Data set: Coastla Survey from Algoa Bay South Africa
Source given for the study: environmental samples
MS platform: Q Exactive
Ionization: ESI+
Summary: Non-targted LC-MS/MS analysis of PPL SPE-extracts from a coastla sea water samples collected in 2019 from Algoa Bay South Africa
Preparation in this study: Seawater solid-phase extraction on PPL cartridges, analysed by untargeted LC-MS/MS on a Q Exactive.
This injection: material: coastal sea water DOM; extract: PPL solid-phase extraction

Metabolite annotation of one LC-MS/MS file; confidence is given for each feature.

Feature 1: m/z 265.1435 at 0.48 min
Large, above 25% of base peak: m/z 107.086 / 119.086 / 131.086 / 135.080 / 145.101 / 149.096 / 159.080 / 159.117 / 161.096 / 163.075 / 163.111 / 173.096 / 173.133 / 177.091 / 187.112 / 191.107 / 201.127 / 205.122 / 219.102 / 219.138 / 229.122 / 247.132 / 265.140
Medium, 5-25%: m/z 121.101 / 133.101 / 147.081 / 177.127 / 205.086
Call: artemisinin, C15H22O5, [M+H-H2O]+, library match (level 2). SMILES CC1CCC2C(C)C(=O)OC3OC4(C)CCC1C32OO4. (Prenol lipids)

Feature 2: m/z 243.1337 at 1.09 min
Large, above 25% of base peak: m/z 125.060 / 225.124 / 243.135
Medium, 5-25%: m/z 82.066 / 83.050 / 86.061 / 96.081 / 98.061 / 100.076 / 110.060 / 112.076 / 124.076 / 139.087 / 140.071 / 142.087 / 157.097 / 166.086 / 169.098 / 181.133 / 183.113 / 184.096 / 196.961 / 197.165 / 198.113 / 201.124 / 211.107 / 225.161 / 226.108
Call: Ion formula C11H19N2O4+; adduct and structure open. Confidence 0.99.

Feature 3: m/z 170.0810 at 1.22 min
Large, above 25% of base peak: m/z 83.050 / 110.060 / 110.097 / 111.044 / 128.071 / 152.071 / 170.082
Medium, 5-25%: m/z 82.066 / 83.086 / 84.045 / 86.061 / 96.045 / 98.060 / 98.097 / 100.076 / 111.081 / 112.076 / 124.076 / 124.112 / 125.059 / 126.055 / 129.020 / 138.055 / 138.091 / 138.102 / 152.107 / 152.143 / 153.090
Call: Ion formula C8H12NO3+; adduct and structure open. Possibly formed in the source. Confidence 1.00.

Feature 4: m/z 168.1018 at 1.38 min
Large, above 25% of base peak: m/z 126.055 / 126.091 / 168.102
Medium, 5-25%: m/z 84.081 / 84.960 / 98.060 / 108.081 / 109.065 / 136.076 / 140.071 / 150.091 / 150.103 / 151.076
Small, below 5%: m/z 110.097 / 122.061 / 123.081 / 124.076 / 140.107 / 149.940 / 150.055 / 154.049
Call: Ion C9H14NO2+, likely [M+H]+ of C9H13NO2; structure open. Confidence 0.86.

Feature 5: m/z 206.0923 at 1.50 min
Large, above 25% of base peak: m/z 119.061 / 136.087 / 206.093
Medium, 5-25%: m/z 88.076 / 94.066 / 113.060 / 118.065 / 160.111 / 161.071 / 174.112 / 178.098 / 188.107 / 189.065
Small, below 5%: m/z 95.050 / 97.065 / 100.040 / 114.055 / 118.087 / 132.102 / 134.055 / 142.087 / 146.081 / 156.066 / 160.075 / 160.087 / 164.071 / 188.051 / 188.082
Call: Ion formula C10H12N3O2+; adduct and structure open. Confidence 0.99.

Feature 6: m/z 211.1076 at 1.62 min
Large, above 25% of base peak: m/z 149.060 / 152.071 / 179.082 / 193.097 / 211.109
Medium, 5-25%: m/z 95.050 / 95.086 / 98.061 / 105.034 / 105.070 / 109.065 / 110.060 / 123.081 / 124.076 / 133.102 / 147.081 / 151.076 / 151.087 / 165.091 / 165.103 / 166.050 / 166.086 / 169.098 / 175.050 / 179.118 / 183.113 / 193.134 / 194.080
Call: Ion formula C10H15N2O3+; adduct and structure open. Confidence 0.99.

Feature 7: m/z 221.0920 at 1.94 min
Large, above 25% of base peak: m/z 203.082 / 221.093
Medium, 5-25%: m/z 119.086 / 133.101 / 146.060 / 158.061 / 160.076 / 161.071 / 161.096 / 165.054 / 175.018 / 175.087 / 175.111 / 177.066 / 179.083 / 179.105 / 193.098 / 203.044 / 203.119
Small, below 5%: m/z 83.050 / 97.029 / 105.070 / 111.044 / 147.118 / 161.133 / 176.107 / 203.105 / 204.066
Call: Ion formula C11H13N2O3+; adduct and structure open. Confidence 1.00.

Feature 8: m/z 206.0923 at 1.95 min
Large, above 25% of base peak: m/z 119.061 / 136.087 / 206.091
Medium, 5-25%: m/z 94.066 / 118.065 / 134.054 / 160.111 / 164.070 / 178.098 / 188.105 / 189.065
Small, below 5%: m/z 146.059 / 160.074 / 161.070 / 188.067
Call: Ion formula C10H12N3O2+; adduct and structure open. Confidence 0.99.

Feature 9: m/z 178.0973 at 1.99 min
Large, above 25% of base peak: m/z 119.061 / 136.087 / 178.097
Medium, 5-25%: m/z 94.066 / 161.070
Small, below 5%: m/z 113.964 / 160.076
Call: Ion C9H12N3O+, likely [M+H]+ of C9H11N3O; structure open. Confidence 0.93.

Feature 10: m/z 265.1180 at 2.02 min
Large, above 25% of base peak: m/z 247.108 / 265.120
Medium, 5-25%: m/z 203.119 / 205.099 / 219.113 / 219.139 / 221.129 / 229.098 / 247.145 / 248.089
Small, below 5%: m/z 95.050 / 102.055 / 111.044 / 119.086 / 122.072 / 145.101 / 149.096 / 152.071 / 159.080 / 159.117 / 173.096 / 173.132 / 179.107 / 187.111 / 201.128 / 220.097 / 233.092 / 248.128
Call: Ion formula C13H17N2O4+; adduct and structure open. Confidence 0.99.

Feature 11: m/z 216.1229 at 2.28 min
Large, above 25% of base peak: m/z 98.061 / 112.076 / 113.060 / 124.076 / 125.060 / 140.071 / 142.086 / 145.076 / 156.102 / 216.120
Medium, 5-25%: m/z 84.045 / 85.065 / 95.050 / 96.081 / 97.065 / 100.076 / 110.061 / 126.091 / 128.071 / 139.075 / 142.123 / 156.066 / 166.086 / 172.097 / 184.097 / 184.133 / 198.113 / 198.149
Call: Ion formula C10H18NO4+; adduct and structure open. Confidence 1.00.

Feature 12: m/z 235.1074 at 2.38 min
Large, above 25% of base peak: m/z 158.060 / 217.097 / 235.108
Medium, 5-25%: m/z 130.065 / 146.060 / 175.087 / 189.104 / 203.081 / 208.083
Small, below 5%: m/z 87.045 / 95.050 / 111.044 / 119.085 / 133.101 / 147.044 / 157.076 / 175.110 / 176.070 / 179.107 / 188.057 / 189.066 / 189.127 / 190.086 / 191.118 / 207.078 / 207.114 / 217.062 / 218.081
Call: Ion formula C12H15N2O3+; adduct and structure open. Confidence 1.00.

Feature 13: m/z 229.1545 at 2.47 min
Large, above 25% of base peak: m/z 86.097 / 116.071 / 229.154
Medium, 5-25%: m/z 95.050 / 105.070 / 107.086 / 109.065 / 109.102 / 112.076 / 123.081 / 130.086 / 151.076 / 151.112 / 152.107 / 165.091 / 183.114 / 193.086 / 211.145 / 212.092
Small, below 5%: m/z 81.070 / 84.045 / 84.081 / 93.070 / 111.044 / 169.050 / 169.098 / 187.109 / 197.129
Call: Ion C11H21N2O3+, likely [M+H]+ of C11H20N2O3; structure open. Class: Carboxylic acids and derivatives. Confidence 0.92.

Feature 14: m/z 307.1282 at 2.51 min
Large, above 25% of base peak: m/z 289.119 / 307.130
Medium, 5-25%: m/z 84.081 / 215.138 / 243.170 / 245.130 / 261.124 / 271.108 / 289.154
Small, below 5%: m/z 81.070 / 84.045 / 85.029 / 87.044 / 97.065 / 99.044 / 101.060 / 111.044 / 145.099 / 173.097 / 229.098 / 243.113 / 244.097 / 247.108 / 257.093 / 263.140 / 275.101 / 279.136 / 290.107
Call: Ion formula C15H19N2O5+; adduct and structure open. Confidence 1.00.

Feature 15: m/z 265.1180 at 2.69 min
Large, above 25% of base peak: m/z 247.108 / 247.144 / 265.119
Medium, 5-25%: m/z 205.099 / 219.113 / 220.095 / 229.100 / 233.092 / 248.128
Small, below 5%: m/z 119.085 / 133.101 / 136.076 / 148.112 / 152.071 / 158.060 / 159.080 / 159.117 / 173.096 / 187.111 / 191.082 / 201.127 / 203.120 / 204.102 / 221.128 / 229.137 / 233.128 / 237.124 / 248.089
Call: Ion formula C13H17N2O4+; adduct and structure open. Confidence 0.97.

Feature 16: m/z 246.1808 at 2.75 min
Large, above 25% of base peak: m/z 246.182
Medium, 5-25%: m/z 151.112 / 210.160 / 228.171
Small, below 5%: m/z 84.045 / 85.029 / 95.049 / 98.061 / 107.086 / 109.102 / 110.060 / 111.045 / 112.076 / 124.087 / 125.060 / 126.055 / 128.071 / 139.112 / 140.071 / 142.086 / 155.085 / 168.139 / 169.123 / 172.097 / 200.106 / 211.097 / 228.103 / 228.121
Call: Best ion formula, uncertain: C11H24N3O3+. This ion alone may not settle the call. Confidence 0.88.

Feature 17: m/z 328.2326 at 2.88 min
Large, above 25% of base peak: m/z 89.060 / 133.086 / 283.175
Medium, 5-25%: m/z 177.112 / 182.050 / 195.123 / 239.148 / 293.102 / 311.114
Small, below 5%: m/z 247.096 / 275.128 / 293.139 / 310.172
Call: Ion C14H34NO7+, likely [M+NH4]+ of C14H30O7; structure open. Class: Organooxygen compounds. Confidence 0.96.

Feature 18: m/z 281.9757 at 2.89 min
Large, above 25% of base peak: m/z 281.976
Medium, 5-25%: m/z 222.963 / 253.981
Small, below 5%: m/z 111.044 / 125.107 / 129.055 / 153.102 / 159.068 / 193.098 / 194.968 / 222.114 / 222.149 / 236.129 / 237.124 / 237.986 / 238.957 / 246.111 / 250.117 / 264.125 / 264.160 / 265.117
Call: Ion C11H9BrNO3+, likely [M+H]+ of C11H8BrNO3; structure open. Confidence 0.97.

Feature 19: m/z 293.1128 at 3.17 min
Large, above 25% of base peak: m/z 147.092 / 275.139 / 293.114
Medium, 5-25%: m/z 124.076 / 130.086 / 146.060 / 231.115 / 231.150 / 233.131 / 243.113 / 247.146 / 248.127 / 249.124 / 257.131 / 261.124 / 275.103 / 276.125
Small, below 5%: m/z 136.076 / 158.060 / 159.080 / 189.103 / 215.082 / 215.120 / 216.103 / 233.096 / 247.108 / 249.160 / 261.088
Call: Ion C14H17N2O5+, likely [M+H]+ of C14H16N2O5; structure open. Confidence 0.95.

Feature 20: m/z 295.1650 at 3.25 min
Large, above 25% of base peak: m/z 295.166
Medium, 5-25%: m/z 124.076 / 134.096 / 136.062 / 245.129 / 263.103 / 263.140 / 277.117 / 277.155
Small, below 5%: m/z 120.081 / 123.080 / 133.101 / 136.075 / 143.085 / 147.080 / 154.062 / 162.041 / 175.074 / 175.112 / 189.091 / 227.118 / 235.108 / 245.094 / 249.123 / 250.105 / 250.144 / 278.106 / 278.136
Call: Ion C15H23N2O4+, likely [M+H]+ of C15H22N2O4; structure open. Confidence 0.83.

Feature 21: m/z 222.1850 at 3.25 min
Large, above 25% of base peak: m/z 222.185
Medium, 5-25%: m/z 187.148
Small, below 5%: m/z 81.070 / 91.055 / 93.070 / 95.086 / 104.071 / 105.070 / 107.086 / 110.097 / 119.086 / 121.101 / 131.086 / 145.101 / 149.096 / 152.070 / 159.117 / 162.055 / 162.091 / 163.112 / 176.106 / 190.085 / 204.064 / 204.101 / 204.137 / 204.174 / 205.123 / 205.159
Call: Ion formula C14H24NO+; adduct and structure open. Confidence 0.91.

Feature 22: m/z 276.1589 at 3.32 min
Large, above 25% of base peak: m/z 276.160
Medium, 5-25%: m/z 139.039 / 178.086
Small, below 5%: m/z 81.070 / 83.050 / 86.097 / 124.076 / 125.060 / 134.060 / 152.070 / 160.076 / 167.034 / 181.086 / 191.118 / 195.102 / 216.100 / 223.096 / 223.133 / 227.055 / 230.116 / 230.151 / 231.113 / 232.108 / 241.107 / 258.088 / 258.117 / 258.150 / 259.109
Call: Ion formula C16H22NO3+; adduct and structure open. Confidence 0.99.
